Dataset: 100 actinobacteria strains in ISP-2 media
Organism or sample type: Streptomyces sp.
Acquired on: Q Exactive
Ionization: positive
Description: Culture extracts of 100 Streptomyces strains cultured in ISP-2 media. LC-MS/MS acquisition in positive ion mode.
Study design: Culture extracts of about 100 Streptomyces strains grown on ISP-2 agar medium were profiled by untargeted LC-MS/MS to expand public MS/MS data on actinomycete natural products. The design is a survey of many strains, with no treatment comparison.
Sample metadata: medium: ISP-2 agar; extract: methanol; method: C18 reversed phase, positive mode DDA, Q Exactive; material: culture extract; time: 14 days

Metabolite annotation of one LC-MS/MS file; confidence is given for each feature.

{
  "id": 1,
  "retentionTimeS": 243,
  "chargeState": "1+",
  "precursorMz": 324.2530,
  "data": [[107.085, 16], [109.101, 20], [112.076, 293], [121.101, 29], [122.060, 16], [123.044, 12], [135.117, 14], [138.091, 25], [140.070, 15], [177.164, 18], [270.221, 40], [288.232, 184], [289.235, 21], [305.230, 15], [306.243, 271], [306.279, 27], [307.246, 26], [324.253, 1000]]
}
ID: Ion formula C19H34NO3+; adduct and structure open.
Peaks: 107.085 C8H11+; 109.101 C8H13+; 112.076 C6H10NO+; 121.101 C9H13+; 122.060 C7H8NO+; 135.117 C10H15+ (loss of C9H19NO3); 138.091 C8H12NO+ (loss of C11H22O2); 140.070 C7H10NO2+ (loss of C12H24O); 177.164 C13H21+ (loss of C6H13NO3); 270.221 C19H28N+ (loss of 3 H2O); 288.232 C19H30NO+ (loss of 2 H2O); 306.243 C19H32NO2+ (loss of H2O); 324.253 C19H34NO3+ (precursor)

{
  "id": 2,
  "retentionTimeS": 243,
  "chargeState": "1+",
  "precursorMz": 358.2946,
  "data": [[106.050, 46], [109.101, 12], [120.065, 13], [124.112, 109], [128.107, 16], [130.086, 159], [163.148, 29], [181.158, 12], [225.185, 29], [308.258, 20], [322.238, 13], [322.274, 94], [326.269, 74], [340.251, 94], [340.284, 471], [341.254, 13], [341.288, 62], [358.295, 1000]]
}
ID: Ion formula C20H40NO4+; adduct and structure open.
Peaks: 106.050 C3H8NO3+; 124.112 C8H14N+; 130.086 C6H12NO2+; 163.148 C12H19+ (loss of C8H21NO4); 225.185 C14H25O2+ (loss of C6H15NO2); 308.258 C19H34NO2+ (loss of CH6O2); 322.274 C20H36NO2+ (loss of 2 H2O); 326.269 C19H36NO3+ (loss of CH4O); 340.284 C20H38NO3+ (loss of H2O); 358.295 C20H40NO4+ (precursor)

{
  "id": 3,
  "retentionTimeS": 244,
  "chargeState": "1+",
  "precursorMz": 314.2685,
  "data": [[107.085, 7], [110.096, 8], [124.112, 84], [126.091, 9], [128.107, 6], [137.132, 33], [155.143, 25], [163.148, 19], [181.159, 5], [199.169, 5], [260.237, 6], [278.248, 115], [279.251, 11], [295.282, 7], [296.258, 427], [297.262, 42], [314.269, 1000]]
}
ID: Ion C18H36NO3+, likely [M+H]+ of C18H35NO3; structure open.
Peaks: 124.112 C8H14N+ (loss of C10H22O3); 137.132 C10H17+ (loss of C8H19NO3); 155.143 C10H19O+ (loss of C8H17NO2); 163.148 C12H19+ (loss of C6H17NO3); 278.248 C18H32NO+ (loss of 2 H2O); 296.258 C18H34NO2+ (loss of H2O); 314.269 C18H36NO3+ (precursor)

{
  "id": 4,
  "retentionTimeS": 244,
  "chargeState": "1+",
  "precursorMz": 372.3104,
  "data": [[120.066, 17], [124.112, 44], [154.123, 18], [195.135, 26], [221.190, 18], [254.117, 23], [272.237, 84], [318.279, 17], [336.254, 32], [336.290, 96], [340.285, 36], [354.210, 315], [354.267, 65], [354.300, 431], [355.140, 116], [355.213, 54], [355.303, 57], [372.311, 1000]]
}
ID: Ion formula C21H42NO4+; adduct and structure open.
Peaks: 124.112 C8H14N+; 154.123 C9H16NO+; 272.237 C19H30N+ (loss of C2H12O4); 336.290 C21H38NO2+ (loss of 2 H2O); 340.285 C20H38NO3+ (loss of CH4O); 354.300 C21H40NO3+ (loss of H2O); 372.311 C21H42NO4+ (precursor)

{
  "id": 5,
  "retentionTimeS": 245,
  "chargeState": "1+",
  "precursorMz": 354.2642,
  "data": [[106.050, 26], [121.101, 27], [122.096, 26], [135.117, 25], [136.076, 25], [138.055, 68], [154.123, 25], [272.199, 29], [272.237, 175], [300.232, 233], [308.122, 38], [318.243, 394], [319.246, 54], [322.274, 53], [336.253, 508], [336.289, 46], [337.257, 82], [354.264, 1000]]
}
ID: Ion formula C20H36NO4+; adduct and structure open.
Peaks: 106.050 C3H8NO3+; 121.101 C9H13+; 122.096 C8H12N+; 135.117 C10H15+; 136.076 C8H10NO+; 138.055 C7H8NO2+; 154.123 C9H16NO+; 272.237 C19H30N+ (loss of CH6O4); 300.232 C20H30NO+ (loss of 3 H2O); 318.243 C20H32NO2+ (loss of 2 H2O); 336.253 C20H34NO3+ (loss of H2O); 354.264 C20H36NO4+ (precursor)

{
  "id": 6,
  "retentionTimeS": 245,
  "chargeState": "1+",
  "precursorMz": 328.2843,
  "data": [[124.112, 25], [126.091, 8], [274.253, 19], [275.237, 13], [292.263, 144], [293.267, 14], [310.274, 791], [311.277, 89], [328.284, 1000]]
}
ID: Ion formula C19H38NO3+; adduct and structure open.
Peaks: 292.263 C19H34NO+ (loss of 2 H2O); 310.274 C19H36NO2+ (loss of H2O); 328.284 C19H38NO3+ (precursor)

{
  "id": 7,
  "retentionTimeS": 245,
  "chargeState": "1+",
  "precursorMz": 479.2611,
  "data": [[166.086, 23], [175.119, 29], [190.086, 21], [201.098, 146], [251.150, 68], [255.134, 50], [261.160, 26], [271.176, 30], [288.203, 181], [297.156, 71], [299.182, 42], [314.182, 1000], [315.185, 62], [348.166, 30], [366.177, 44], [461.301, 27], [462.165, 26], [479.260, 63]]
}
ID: Ion C22H35N6O6+, likely [M+H]+ of C22H34N6O6; structure open. Likely class: Carboxylic acids and derivatives.
Peaks: 201.098 C7H13N4O3+; 255.134 C12H19N2O4+; 288.203 C12H26N5O3+ (loss of C10H9NO3); 297.156 C13H21N4O4+ (loss of C9H14N2O2); 299.182 C12H23N6O3+ (loss of C10H12O3); 314.182 C13H24N5O4+ (loss of C9H11NO2); 366.177 C16H24N5O5+ (loss of C6H11NO); 479.260 C22H35N6O6+ (precursor)

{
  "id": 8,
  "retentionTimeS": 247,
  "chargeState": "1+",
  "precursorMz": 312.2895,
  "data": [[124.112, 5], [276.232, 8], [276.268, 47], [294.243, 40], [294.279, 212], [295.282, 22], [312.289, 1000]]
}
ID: Ion C19H38NO2+, likely [M+H]+ of C19H37NO2; structure open.
Peaks: 276.268 C19H34N+ (loss of 2 H2O); 294.279 C19H36NO+ (loss of H2O); 312.289 C19H38NO2+ (precursor)

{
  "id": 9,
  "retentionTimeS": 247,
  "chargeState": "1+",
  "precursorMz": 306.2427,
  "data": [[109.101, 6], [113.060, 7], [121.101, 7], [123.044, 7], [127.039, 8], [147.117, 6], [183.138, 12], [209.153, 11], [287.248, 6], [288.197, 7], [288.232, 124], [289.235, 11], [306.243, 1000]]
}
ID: Ion formula C19H32NO2+; adduct and structure open.
Peaks: 109.101 C8H13+ (loss of C11H19NO2); 113.060 C6H9O2+ (loss of C13H23N); 121.101 C9H13+ (loss of C10H19NO2); 123.044 C7H7O2+ (loss of C12H25N); 147.117 C11H15+ (loss of C8H17NO2); 183.138 C11H19O2+ (loss of C8H13N); 209.153 C13H21O2+ (loss of C6H11N); 288.232 C19H30NO+ (loss of H2O); 306.243 C19H32NO2+ (precursor)

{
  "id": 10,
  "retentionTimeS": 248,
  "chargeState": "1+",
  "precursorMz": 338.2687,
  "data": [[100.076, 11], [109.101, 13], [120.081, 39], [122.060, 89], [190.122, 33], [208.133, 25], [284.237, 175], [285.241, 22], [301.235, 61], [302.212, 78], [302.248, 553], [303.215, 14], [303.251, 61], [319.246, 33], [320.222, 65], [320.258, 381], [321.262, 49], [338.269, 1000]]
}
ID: Ion C20H36NO3+, likely [M+H]+ of C20H35NO3; structure open.
Peaks: 120.081 C8H10N+; 122.060 C7H8NO+; 208.133 C12H18NO2+ (loss of C8H18O); 284.237 C20H30N+ (loss of 3 H2O); 302.248 C20H32NO+ (loss of 2 H2O); 320.258 C20H34NO2+ (loss of H2O); 338.269 C20H36NO3+ (precursor)

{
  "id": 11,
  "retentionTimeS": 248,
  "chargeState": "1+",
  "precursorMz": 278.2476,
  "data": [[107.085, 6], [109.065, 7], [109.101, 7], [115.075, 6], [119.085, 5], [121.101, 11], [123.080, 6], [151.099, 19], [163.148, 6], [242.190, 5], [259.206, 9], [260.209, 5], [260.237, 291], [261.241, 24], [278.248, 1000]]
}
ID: Ion formula C18H32NO+; adduct and structure open.
Peaks: 260.237 C18H30N+ (loss of H2O); 278.248 C18H32NO+ (precursor)

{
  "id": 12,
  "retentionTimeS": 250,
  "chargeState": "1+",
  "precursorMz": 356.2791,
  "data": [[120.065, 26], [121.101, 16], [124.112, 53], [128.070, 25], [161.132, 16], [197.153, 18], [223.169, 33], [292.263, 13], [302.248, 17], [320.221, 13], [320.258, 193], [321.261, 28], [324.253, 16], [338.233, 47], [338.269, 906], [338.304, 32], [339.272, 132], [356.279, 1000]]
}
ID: Ion C20H38NO4+, likely [M+H]+ of C20H37NO4; structure open.
Peaks: 124.112 C8H14N+; 320.258 C20H34NO2+ (loss of 2 H2O); 338.269 C20H36NO3+ (loss of H2O); 356.279 C20H38NO4+ (precursor)

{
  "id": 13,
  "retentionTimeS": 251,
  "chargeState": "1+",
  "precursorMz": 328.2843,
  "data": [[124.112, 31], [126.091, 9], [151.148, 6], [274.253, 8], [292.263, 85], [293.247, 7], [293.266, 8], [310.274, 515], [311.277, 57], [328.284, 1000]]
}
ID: Ion formula C19H38NO3+; adduct and structure open.
Peaks: 124.112 C8H14N+; 292.263 C19H34NO+ (loss of 2 H2O); 310.274 C19H36NO2+ (loss of H2O); 328.284 C19H38NO3+ (precursor)

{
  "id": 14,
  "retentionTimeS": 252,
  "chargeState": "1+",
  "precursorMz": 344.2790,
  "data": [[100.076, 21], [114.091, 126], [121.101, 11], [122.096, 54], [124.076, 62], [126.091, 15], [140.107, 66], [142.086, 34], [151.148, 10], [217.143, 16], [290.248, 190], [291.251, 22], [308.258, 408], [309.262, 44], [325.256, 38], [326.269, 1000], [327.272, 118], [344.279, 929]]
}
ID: Ion formula C19H38NO4+; adduct and structure open.
Peaks: 114.091 C6H12NO+; 122.096 C8H12N+; 124.076 C7H10NO+; 140.107 C8H14NO+; 290.248 C19H32NO+ (loss of 3 H2O); 308.258 C19H34NO2+ (loss of 2 H2O); 326.269 C19H36NO3+ (loss of H2O); 344.279 C19H38NO4+ (precursor)

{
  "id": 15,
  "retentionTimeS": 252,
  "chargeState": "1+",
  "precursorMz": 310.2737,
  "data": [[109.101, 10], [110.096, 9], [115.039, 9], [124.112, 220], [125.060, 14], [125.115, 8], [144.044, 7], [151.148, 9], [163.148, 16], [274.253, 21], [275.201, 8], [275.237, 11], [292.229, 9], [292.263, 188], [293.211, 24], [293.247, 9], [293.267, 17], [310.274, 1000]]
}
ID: Ion formula C19H36NO2+; adduct and structure open.
Peaks: 109.101 C8H13+; 110.096 C7H12N+; 124.112 C8H14N+ (loss of C11H22O2); 125.060 C7H9O2+ (loss of C12H27N); 163.148 C12H19+ (loss of C7H17NO2); 274.253 C19H32N+ (loss of 2 H2O); 275.237 C19H31O+ (loss of H2O + NH3); 292.263 C19H34NO+ (loss of H2O); 293.247 C19H33O2+ (loss of NH3); 310.274 C19H36NO2+ (precursor)

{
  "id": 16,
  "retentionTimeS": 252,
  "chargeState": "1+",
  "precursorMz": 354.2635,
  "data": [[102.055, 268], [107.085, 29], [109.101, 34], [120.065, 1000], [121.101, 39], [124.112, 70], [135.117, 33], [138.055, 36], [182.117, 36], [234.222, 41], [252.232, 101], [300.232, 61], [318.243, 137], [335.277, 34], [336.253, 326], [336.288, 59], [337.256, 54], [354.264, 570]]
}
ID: Ion formula C20H36NO4+; adduct and structure open. May be an in-source fragment.
Peaks: 102.055 C4H8NO2+; 120.065 C4H10NO3+; 124.112 C8H14N+; 234.222 C16H28N+ (loss of C4H8O4); 252.232 C16H30NO+ (loss of C4H6O3); 300.232 C20H30NO+ (loss of 3 H2O); 318.243 C20H32NO2+ (loss of 2 H2O); 336.253 C20H34NO3+ (loss of H2O); 354.264 C20H36NO4+ (precursor)

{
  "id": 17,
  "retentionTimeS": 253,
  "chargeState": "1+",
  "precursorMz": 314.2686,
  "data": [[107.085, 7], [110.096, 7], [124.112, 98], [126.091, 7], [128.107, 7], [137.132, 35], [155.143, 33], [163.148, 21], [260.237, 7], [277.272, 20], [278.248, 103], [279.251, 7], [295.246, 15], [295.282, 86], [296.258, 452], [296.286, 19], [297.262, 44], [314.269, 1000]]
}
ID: Ion C18H36NO3+, likely [M+H]+ of C18H35NO3; structure open.
Peaks: 124.112 C8H14N+ (loss of C10H22O3); 137.132 C10H17+ (loss of C8H19NO3); 155.143 C10H19O+ (loss of C8H17NO2); 163.148 C12H19+ (loss of C6H17NO3); 278.248 C18H32NO+ (loss of 2 H2O); 296.258 C18H34NO2+ (loss of H2O); 314.269 C18H36NO3+ (precursor)

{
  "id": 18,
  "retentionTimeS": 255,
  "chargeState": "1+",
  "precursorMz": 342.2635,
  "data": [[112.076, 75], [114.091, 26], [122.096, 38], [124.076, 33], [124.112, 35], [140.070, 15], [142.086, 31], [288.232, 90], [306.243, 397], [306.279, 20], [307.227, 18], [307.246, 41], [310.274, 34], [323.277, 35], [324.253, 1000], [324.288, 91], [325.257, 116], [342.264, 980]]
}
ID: Ion formula C19H36NO4+; adduct and structure open.
Peaks: 112.076 C6H10NO+; 288.232 C19H30NO+ (loss of 3 H2O); 306.243 C19H32NO2+ (loss of 2 H2O); 324.253 C19H34NO3+ (loss of H2O); 342.264 C19H36NO4+ (precursor)

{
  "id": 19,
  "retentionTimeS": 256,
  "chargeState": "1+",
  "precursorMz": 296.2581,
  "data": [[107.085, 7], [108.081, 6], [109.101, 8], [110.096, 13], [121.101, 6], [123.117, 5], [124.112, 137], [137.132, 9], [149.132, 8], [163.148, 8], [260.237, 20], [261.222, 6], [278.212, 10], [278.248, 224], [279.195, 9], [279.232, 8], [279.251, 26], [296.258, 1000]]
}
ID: Ion formula C18H34NO2+; adduct and structure open.
Peaks: 110.096 C7H12N+ (loss of C11H22O2); 124.112 C8H14N+ (loss of C10H20O2); 137.132 C10H17+ (loss of C8H17NO2); 260.237 C18H30N+ (loss of 2 H2O); 278.248 C18H32NO+ (loss of H2O); 296.258 C18H34NO2+ (precursor)

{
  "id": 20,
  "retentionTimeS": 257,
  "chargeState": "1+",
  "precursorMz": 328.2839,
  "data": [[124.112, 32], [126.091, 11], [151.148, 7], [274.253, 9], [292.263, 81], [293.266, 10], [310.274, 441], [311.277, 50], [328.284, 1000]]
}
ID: Ion C19H38NO3+, likely [M+H]+ of C19H37NO3; structure open.
Peaks: 124.112 C8H14N+; 292.263 C19H34NO+ (loss of 2 H2O); 310.274 C19H36NO2+ (loss of H2O); 328.284 C19H38NO3+ (precursor)

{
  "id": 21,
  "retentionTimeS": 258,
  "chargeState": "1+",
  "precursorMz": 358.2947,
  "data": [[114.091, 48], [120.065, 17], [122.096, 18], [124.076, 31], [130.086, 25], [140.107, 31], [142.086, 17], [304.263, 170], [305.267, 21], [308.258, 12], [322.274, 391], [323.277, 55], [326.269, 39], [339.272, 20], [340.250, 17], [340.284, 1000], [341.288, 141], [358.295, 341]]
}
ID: Ion formula C20H40NO4+; adduct and structure open.
Peaks: 114.091 C6H12NO+; 304.263 C20H34NO+ (loss of 3 H2O); 322.274 C20H36NO2+ (loss of 2 H2O); 340.284 C20H38NO3+ (loss of H2O); 358.295 C20H40NO4+ (precursor)

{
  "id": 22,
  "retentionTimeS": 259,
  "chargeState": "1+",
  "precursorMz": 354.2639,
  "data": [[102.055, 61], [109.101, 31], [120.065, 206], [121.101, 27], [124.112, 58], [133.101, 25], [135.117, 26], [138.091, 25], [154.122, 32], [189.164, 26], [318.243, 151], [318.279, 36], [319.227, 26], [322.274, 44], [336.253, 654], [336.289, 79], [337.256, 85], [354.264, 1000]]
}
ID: Ion formula C20H36NO4+; adduct and structure open.
Peaks: 102.055 C4H8NO2+; 109.101 C8H13+; 120.065 C4H10NO3+; 121.101 C9H13+; 124.112 C8H14N+; 135.117 C10H15+; 154.122 C9H16NO+; 318.243 C20H32NO2+ (loss of 2 H2O); 319.227 C20H31O3+ (loss of H2O + NH3); 336.253 C20H34NO3+ (loss of H2O); 354.264 C20H36NO4+ (precursor)

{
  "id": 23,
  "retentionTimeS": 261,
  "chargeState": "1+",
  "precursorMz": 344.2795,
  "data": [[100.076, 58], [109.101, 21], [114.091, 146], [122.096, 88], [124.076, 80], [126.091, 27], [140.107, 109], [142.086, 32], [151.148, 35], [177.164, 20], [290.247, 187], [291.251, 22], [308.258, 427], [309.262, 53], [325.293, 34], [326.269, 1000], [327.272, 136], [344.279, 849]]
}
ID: Ion formula C19H38NO4+; adduct and structure open.
Peaks: 100.076 C5H10NO+; 114.091 C6H12NO+; 122.096 C8H12N+; 124.076 C7H10NO+; 140.107 C8H14NO+; 290.247 C19H32NO+ (loss of 3 H2O); 308.258 C19H34NO2+ (loss of 2 H2O); 326.269 C19H36NO3+ (loss of H2O); 344.279 C19H38NO4+ (precursor)

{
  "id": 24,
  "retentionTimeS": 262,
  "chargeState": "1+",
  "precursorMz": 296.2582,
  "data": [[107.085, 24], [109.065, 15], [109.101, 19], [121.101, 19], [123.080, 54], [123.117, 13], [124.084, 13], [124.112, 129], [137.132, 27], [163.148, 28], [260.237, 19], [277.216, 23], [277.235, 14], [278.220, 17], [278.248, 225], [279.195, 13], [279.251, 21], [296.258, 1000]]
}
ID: Ion formula C18H34NO2+; adduct and structure open.
Peaks: 107.085 C8H11+ (loss of C10H23NO2); 109.065 C7H9O+ (loss of C11H25NO); 109.101 C8H13+ (loss of C10H21NO2); 121.101 C9H13+ (loss of C9H21NO2); 123.080 C8H11O+ (loss of C10H23NO); 123.117 C9H15+ (loss of C9H19NO2); 124.112 C8H14N+ (loss of C10H20O2); 137.132 C10H17+ (loss of C8H17NO2); 163.148 C12H19+ (loss of C6H15NO2); 260.237 C18H30N+ (loss of 2 H2O); 278.248 C18H32NO+ (loss of H2O); 296.258 C18H34NO2+ (precursor)

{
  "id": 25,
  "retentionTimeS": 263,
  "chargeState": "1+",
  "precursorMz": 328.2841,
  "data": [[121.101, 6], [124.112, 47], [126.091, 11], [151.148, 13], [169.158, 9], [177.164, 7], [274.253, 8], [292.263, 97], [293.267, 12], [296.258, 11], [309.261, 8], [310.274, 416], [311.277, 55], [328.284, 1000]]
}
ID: Ion C19H38NO3+, likely [M+H]+ of C19H37NO3; structure open.
Peaks: 124.112 C8H14N+; 292.263 C19H34NO+ (loss of 2 H2O); 310.274 C19H36NO2+ (loss of H2O); 328.284 C19H38NO3+ (precursor)

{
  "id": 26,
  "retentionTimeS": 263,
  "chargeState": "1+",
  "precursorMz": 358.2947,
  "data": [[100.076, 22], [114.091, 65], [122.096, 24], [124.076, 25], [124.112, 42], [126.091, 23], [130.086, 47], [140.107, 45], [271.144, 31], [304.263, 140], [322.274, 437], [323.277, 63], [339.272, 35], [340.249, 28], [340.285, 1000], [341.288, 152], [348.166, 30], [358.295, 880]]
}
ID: Ion formula C20H40NO4+; adduct and structure open.
Peaks: 114.091 C6H12NO+; 124.112 C8H14N+; 130.086 C6H12NO2+; 140.107 C8H14NO+; 304.263 C20H34NO+ (loss of 3 H2O); 322.274 C20H36NO2+ (loss of 2 H2O); 340.285 C20H38NO3+ (loss of H2O); 358.295 C20H40NO4+ (precursor)

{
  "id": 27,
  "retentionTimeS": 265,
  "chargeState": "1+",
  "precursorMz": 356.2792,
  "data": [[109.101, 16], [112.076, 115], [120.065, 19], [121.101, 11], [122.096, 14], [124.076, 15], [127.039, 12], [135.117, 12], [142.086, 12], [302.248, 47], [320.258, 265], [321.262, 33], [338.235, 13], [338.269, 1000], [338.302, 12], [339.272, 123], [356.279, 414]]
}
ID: Ion C20H38NO4+, likely [M+H]+ of C20H37NO4; structure open.
Peaks: 112.076 C6H10NO+; 302.248 C20H32NO+ (loss of 3 H2O); 320.258 C20H34NO2+ (loss of 2 H2O); 338.269 C20H36NO3+ (loss of H2O); 356.279 C20H38NO4+ (precursor)

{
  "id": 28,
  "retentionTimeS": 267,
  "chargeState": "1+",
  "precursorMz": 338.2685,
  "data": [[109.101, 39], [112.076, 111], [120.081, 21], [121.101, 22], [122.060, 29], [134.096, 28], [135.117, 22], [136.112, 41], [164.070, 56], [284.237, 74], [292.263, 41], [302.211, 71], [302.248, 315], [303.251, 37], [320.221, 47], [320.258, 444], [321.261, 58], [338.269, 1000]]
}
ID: Ion formula C20H36NO3+; adduct and structure open.
Peaks: 109.101 C8H13+; 112.076 C6H10NO+; 120.081 C8H10N+; 121.101 C9H13+; 122.060 C7H8NO+; 134.096 C9H12N+; 135.117 C10H15+; 136.112 C9H14N+; 164.070 C9H10NO2+ (loss of C11H26O); 284.237 C20H30N+ (loss of 3 H2O); 292.263 C19H34NO+ (loss of CH2O2); 302.248 C20H32NO+ (loss of 2 H2O); 320.258 C20H34NO2+ (loss of H2O); 338.269 C20H36NO3+ (precursor)

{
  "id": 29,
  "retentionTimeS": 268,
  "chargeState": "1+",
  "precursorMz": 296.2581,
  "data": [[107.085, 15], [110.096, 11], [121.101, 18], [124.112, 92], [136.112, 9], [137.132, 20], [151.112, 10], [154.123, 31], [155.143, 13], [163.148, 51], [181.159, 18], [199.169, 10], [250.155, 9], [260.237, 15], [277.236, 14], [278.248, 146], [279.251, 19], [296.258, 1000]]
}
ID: Ion formula C18H34NO2+; adduct and structure open.
Peaks: 107.085 C8H11+ (loss of C10H23NO2); 110.096 C7H12N+ (loss of C11H22O2); 121.101 C9H13+ (loss of C9H21NO2); 124.112 C8H14N+ (loss of C10H20O2); 136.112 C9H14N+ (loss of C9H20O2); 137.132 C10H17+ (loss of C8H17NO2); 151.112 C10H15O+ (loss of C8H19NO); 154.123 C9H16NO+ (loss of C9H18O); 155.143 C10H19O+ (loss of C8H15NO); 163.148 C12H19+ (loss of C6H15NO2); 181.159 C12H21O+ (loss of C6H13NO); 199.169 C12H23O2+ (loss of C6H11N); 260.237 C18H30N+ (loss of 2 H2O); 278.248 C18H32NO+ (loss of H2O); 296.258 C18H34NO2+ (precursor)
